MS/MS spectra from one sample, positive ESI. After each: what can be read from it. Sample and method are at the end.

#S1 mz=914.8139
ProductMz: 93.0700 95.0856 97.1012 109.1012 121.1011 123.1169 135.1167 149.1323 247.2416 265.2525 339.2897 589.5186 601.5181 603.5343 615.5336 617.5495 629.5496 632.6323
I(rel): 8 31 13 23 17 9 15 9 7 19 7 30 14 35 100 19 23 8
label: [C7H9+] [C7H11+] [C7H13+] [C8H13+] [C9H13+] [C9H15+] [C10H15+] [C11H17+] [C18H31+] [C18H33O+] [C21H39O3+] [C38H69O4+] [C39H69O4+] [C39H71O4+] [C40H71O4+] [C40H73O4+] [C41H73O4+] [C42H82NO2+]
-> Lipid: TG 55:4 (C58H104O6, [M+NH4]+). tR 4275 s.

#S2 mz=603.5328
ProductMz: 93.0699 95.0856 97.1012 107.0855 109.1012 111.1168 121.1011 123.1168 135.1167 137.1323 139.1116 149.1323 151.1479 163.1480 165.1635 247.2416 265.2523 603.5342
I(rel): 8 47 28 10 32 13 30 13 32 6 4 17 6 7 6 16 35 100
label: [C7H9+] [C7H11+] [C7H13+] [C8H11+] [C8H13+] [C8H15+] [C9H13+] [C9H15+] [C10H15+] [C10H17+] [C9H15O+] [C11H17+] [C11H19+] [C12H19+] [C12H21+] [C18H31+] [C18H33O+] [C39H71O4+ (precursor)]
-> C39H71O4+; most likely C39H72O5 as [M+H-H2O]+. No structure assigned. (p = 0.96). tR 4290 s.

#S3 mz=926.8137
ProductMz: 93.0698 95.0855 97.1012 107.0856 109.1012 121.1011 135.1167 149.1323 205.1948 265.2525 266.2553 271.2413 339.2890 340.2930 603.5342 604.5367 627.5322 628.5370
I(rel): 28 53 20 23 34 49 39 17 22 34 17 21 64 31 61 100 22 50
label: [C7H9+] [C7H11+] [C7H13+] [C8H11+] [C8H13+] [C9H13+] [C10H15+] [C11H17+] [C15H25+] [C18H33O+] - [C20H31+] [C21H39O3+] - [C39H71O4+] - [C41H71O4+] -
-> [M+NH4]+ of TG 56:5, C59H104O6 (rule-based lipid annotation). tR 4281 s.

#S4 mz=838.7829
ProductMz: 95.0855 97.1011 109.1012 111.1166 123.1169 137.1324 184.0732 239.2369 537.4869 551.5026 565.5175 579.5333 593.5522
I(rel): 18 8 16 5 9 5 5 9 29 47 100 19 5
label: [C7H11+] [C7H13+] [C8H13+] [C8H15+] [C9H15+] [C10H17+] - [C16H31O+] [C34H65O4+] [C35H67O4+] [C36H69O4+] [C37H71O4+] [C38H73O4+]
-> triacylglycerol; TG 49:0; C52H100O6; [M+NH4]+. tR 4305 s.

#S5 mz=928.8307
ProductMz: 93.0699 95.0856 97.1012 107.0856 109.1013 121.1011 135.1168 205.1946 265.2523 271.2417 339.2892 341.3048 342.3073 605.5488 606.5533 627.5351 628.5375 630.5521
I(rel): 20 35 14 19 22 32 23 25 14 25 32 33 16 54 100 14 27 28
label: [C7H9+] [C7H11+] [C7H13+] [C8H11+] [C8H13+] [C9H13+] [C10H15+] [C15H25+] [C18H33O+] [C20H31+] [C21H39O3+] [C21H41O3+] - [C39H73O4+] - [C41H71O4+] - -
-> Lipid: TG 56:4 (C59H106O6, [M+NH4]+). tR 4320 s.

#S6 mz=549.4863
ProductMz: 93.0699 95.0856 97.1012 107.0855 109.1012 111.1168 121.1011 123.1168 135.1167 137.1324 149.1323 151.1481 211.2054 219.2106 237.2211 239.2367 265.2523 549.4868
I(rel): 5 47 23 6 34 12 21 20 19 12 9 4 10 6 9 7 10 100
label: [C7H9+] [C7H11+] [C7H13+] [C8H11+] [C8H13+] [C8H15+] [C9H13+] [C9H15+] [C10H15+] [C10H17+] [C11H17+] [C11H19+] [C14H27O+] [C16H27+] [C16H29O+] [C16H31O+] [C18H33O+] [C35H65O4+ (precursor)]
-> C35H65O4+; most likely C35H66O5 as [M+H-H2O]+. No structure assigned. (p = 0.92). tR 4303 s.

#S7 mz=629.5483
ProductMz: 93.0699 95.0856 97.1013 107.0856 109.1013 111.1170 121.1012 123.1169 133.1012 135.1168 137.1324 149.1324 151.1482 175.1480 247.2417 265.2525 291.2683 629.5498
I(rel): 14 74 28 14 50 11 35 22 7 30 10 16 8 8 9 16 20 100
label: [C7H9+] [C7H11+] [C7H13+] [C8H11+] [C8H13+] [C8H15+] [C9H13+] [C9H15+] [C10H13+] [C10H15+] [C10H17+] [C11H17+] [C11H19+] [C13H19+] [C18H31+] [C18H33O+] [C20H35O+] [C41H73O4+ (precursor)]
-> Tentative composition C41H73O4+. tR 4297 s.

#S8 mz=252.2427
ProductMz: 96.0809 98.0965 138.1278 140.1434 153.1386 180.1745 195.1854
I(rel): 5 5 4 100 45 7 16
label: [C6H10N+] [C6H12N+] [C9H16N+] [C9H18N+] [C9H17N2+] [C12H22N+] [C12H23N2+]
-> C15H30N3+; most likely C15H29N3 as [M+H]+. No structure assigned. (p = 0.98). tR 4309 s.

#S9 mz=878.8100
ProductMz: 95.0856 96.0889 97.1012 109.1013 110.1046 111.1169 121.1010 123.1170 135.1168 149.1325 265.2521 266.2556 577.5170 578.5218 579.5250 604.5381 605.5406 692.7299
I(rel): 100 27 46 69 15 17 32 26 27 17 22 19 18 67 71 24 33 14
label: [C7H11+] - [C7H13+] [C8H13+] - [C8H15+] [C9H13+] [C9H15+] [C10H15+] [C11H17+] [C18H33O+] - [C37H69O4+] - - - [C38H71NO4+•] [C46H94NO2+]
-> Precursor ion composition C55H108NO6+; no structure assigned. tR 4279 s.

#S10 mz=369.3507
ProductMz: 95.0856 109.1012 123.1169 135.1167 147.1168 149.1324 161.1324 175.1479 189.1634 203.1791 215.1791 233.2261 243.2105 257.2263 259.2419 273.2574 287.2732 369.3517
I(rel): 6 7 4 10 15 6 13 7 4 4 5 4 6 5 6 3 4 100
label: [C7H11+] [C8H13+] [C9H15+] [C10H15+] [C11H15+] [C11H17+] [C12H17+] [C13H19+] [C14H21+] [C15H23+] [C16H23+] [C17H29+] [C18H27+] [C19H29+] [C19H31+] [C20H33+] [C21H35+] [C27H45+ (precursor)]
-> The ion is C27H45+. Likely class: Steroids and steroid derivatives. (p = 1.00). tR 4304 s.

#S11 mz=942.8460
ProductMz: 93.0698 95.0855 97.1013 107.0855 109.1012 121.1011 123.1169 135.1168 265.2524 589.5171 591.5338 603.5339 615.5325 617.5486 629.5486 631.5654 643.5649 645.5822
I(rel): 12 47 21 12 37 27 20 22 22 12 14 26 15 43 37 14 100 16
label: [C7H9+] [C7H11+] [C7H13+] [C8H11+] [C8H13+] [C9H13+] [C9H15+] [C10H15+] [C18H33O+] [C38H69O4+] [C38H71O4+] [C39H71O4+] [C40H71O4+] [C40H73O4+] [C41H73O4+] [C41H75O4+] [C42H75O4+] [C42H77O4+]
-> triacylglycerol; TG 57:4; C60H108O6; [M+NH4]+. tR 4318 s.

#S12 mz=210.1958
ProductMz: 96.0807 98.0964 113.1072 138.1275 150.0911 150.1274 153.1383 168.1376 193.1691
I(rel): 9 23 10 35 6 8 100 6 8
label: [C6H10N+] [C6H12N+] [C6H13N2+] [C9H16N+] - [C10H16N+] [C9H17N2+] - [C12H21N2+]
-> C12H24N3+; most likely C12H23N3 as [M+H]+. No structure assigned. (p = 0.85). tR 4302 s.

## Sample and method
Sample origin: Homo sapiens
Acquired on: LTQ Orbitrap Velos
Material: primary human airway epithelial cells
Time: 0 h
Method: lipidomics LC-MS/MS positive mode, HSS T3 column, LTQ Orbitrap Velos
Treatment: mock infection
Title: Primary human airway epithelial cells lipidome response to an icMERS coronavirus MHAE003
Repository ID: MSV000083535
